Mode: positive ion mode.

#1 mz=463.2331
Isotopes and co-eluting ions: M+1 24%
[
80.9481[10%]
113.0232[9%] C5H5O3+
141.0182[31%] C6H5O4+
149.0598[13%] C9H9O2+
154.0106[6%]
159.0298[8%] C6H7O5+
163.0745[9%] C10H11O2+
165.0896[7%]
191.1067[100%] C12H15O2+
205.1221[76%] C13H17O2+
217.1229[30%] C14H17O2+
245.1531[11%] C16H21O2+
285.1896[10%]
287.2000[91%] C19H27O2+
]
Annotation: The ion is C25H35O8+. Retention 15.1 min. Collision energy 32.

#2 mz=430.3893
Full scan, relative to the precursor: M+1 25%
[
311.2943[100%] C20H39O2+
430.3887[40%] C25H52NO4+ precursor
]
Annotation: The ion is C25H52NO4+. Class: Fatty Acyls. Retention 14.8 min. Collision energy 32.

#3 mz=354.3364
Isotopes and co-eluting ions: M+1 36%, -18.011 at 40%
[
55.0547[24%] C4H7+
57.0699[40%] C4H9+
69.0697[64%] C5H9+
71.0851[35%] C5H11+
73.0467[37%]
80.9475[29%]
81.0701[35%] C6H9+
82.9457[29%]
83.0853[69%] C6H11+
95.0852[50%] C7H11+
97.1010[100%] C7H13+
109.1016[31%] C8H13+
111.1167[56%] C8H15+
135.1154[23%]
285.0117[39%]
319.2941[28%]
354.3350[54%] C22H44NO2+ precursor
]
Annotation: The ion is C22H44NO2+. Retention 15.0 min. Collision energy 32.

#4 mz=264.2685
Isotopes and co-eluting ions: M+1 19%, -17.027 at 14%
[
66.0619[1%]
66.0709[1%]
67.0546[1%] C5H7+
79.0544[1%] C6H7+
81.0698[1%] C6H9+
82.0651[9%] C5H8N+
93.0701[1%] C7H9+
95.0854[1%] C7H11+
96.0809[3%] C6H10N+
107.0853[1%] C8H11+
109.1014[1%] C8H13+
121.1010[1%] C9H13+
262.2531[1%]
264.2684[100%] C18H34N+ precursor
]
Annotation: The ion is C18H34N+. Retention 15.1 min. Collision energy 32.

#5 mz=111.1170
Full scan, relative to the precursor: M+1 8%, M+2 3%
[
55.0546[22%] C4H7+ (C4H8 lost)
69.0701[100%] C5H9+ (C3H6 lost)
78.9942[10%]
83.0855[6%] C6H11+ (C2H4 lost)
]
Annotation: The ion is C8H15+. Retention 15.0 min. Collision energy 32.

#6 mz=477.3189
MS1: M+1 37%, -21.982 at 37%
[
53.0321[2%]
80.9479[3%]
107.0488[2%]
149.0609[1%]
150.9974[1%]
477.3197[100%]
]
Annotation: Unassigned. Retention 15.0 min. Collision energy 32.

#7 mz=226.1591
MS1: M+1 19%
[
57.0701[1%] C4H9+
134.0965[4%] C9H12N+ (C7H8 lost)
149.1205[1%] C10H15N+•
170.0964[2%] C12H12N+ (C4H8 lost)
211.1319[1%]
226.1590[100%] C16H20N+ precursor
]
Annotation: The ion is C16H20N+. Retention 14.9 min. Collision energy 32.

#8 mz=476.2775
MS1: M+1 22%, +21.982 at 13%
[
62.0602[18%] C2H8NO+
67.0545[10%] C5H7+
70.0481[7%]
74.0961[41%] C4H12N+
80.9476[12%]
81.0702[10%] C6H9+
82.9447[10%]
95.0851[9%] C7H11+
107.0489[66%] C7H7O+
149.0596[31%] C9H9O2+
150.0630[8%]
163.1132[9%]
227.0798[9%]
238.1980[8%]
304.2642[9%] C20H34NO+
335.2583[100%] C21H35O3+
474.5597[8%]
]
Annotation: LPE 18:3, C23H42NO7P, [M+H]+; lysophosphatidylethanolamine by its class-specific fragments. Retention 15.1 min. Collision energy 32.

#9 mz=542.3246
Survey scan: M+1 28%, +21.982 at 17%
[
86.0964[10%] C5H12N+
104.1071[4%] C5H14NO+
125.0000[7%] C2H6O4P+
184.0735[100%] C5H15NO4P+
]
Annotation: Fragments are those of a lysophosphatidylcholine. Mass fits LPC 20:5, C28H48NO7P, as [M+H]+. Retention 14.9 min. Collision energy 32.

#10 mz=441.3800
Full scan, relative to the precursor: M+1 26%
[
60.0559[16%]
70.0650[18%] C4H8N+
80.9481[3%]
112.0872[7%] C5H10N3+
116.0706[19%] C5H10NO2+
130.0975[7%] C5H12N3O+
158.0925[46%] C6H12N3O2+
158.1211[3%]
175.1190[42%] C6H15N4O2+
181.0138[2%]
284.2936[3%]
326.3154[4%]
341.3281[4%]
424.3578[6%]
441.3833[100%] C24H49N4O3+ precursor
]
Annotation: C24H48N4O3, [M+H]+: CCCCCCCCCCCCCCCCCC(=O)NC(CCCN=C(N)N)C(=O)O or an isomer (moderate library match). Chain isomers are possible. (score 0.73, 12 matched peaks). Retention 14.6 min. Collision energy 32.

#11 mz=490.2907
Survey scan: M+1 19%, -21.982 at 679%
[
86.0965[14%] C5H12N+
104.1071[100%] C5H14NO+
146.9818[19%] C2H5NaO4P+
285.2427[13%] C17H33O3+
431.2170[75%] C19H37NaO7P+ (C3H9N lost)
490.2907[28%] C22H46NNaO7P+ precursor
]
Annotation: Lipid LPC 14:0 (C22H46NO7P, [M+Na]+), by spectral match. Class: lysophosphatidylcholine. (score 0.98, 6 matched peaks). Retention 14.9 min. Collision energy 32.

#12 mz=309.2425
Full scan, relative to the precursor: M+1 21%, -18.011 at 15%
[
67.0542[10%] C5H7+
69.0698[9%] C5H9+
72.9372[6%]
79.0540[9%] C6H7+
81.0701[18%] C6H9+
83.0854[9%] C6H11+
93.0699[16%] C7H9+
95.0855[16%] C7H11+
97.1006[7%] C7H13+
105.0700[6%] C8H9+
107.0863[12%] C8H11+
109.1009[10%] C8H13+
119.0856[9%] C9H11+
121.1015[38%] C9H13+
133.1016[14%] C10H13+
135.1169[37%] C10H15+
137.0963[6%] C9H13O+
145.1008[6%] C11H13+
147.1168[13%] C11H15+
149.1322[13%] C11H17+
151.1120[14%] C10H15O+
159.1165[8%] C12H15+
161.1323[8%] C12H17+
163.1111[8%] C11H15O+
165.1288[13%]
190.8725[10%]
191.8796[5%]
206.8691[6%]
208.8839[22%]
236.8772[7%]
241.1958[11%] C18H25+ (CH8O3 lost)
259.2058[17%] C18H27O+ (CH6O2 lost)
262.8925[8%]
277.2164[100%] C18H29O2+ (CH4O lost)
291.2331[6%] C19H31O2+ (H2O lost)
294.9536[7%]
]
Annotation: The ion is C19H33O3+. Class: Fatty Acyls. Retention 14.9 min. Collision energy 32.

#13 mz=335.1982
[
67.0537[5%] C5H7+
69.0695[3%] C5H9+
77.0590[3%] C3H9O2+
79.0538[4%] C6H7+
91.0540[7%] C7H7+
93.0693[4%] C7H9+
95.0855[5%] C7H11+
95.0976[3%]
104.1062[5%]
107.0859[4%] C8H11+
121.0990[4%]
135.1158[4%]
147.1191[4%]
216.8731[3%]
303.1463[4%]
303.2248[5%]
320.1751[16%] C20H25NaO2+•
321.2263[4%]
333.1464[3%]
335.1987[100%] C21H28NaO2+ precursor
]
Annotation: [M+Na]+ of C21H28O2: dydrogesterone, CC(=O)C1CCC2C3C=CC4=CC(=O)CCC4(C)C3CCC12C, or an isomer much like it. Retention 15.1 min. Collision energy 32.
Ranked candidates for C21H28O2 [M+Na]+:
- dydrogesterone, CC(=O)C1CCC2C3C=CC4=CC(=O)CCC4(C)C3CCC12C (0.13)
- Guggulsterone e, CC=C1C(=O)CC2C3CCC4=CC(=O)CCC4(C)C3CCC12C (0.04)
- other (0.83)

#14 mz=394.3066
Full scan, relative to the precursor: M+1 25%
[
90.0551[21%] C3H8NO2+
132.0769[100%] C4H10N3O2+
394.3069[44%] C22H40N3O3+ precursor
]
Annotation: Ion C22H40N3O3+, likely [M+H]+ of C22H39N3O3; structure open. Retention 15.1 min. Collision energy 32.

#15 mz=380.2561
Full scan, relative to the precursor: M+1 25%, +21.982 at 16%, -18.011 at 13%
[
82.0653[11%] C5H8N+
264.2685[100%]
]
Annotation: SPBP 18:1;O2, C18H38NO5P, [M+H]+ (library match). Only the carbons, unsaturation and extra oxygens of the chain are known. Belongs to sphingoid base phosphate. Retention 15.1 min. Collision energy 32.

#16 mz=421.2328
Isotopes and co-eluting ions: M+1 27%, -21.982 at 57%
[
141.0882[1%] C6H14NaO2+
146.9819[25%] C2H5NaO4P+
203.0443[5%] C6H13NaO4P+
221.0552[8%] C6H15NaO5P+
321.1436[27%] C12H27NaO6P+
421.2322[100%] C18H39NaO7P+ precursor
]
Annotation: Ion C18H39NaO7P+, likely [M+Na]+ of C18H39O7P; structure open. Retention 14.7 min. Collision energy 32.
Ranked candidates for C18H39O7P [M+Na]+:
- Tri(butoxyethyl)phosphate, CCCCOCCOP(=O)(OCCOCCCC)OCCOCCCC (0.17)
- other (0.83)

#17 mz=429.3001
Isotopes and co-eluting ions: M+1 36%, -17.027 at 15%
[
69.0700[6%] C5H9+
81.0700[18%] C6H9+
83.0858[6%] C6H11+
93.0703[10%] C7H9+
95.0856[23%] C7H11+
105.0706[8%] C8H9+
107.0850[14%] C8H11+
109.1011[16%] C8H13+
119.0866[10%] C9H11+
121.1017[17%] C9H13+
123.1175[9%] C9H15+
133.1020[14%] C10H13+
135.1170[22%] C10H15+
145.1031[4%]
147.1176[18%] C11H15+
149.1326[18%] C11H17+
159.1187[8%]
161.1323[19%] C12H17+
163.1486[11%] C12H19+
173.1339[6%]
175.1488[17%] C13H19+
177.1658[4%]
187.1502[6%]
189.1649[13%]
201.1618[12%]
203.1813[12%]
215.1790[17%] C16H23+
217.1951[5%] C16H25+
229.1974[5%]
243.2139[7%]
257.2245[13%]
319.1955[7%]
333.2128[4%]
347.2238[8%]
385.3091[22%]
429.3025[100%] C27H41O4+ precursor
]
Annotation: The ion is C27H41O4+. Class: Steroids and steroid derivatives. Retention 15.0 min. Collision energy 32.

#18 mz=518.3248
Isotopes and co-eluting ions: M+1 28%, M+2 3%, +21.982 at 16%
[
60.0811[4%] C3H10N+
86.0965[18%] C5H12N+
104.1071[72%] C5H14NO+
125.0000[10%] C2H6O4P+
184.0735[100%] C5H15NO4P+
500.3127[6%] C26H47NO6P+ (H2O lost)
518.3243[23%] C26H49NO7P+ precursor
]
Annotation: Level 3: LPC 18:3 | C26H48NO7P | [M+H]+. Retention 15.0 min. Collision energy 32.

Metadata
Sample origin: Homo sapiens
MS platform: Thermo Q Exactive HF-X Orbitrap
Material: NIST SRM 1950 blood plasma
Run type: standard
Sample metadata: chromatography: Reversed phase; Acquity UPLC HSS T3 C18 (100 x 2.1mm, 1.8um)
Study: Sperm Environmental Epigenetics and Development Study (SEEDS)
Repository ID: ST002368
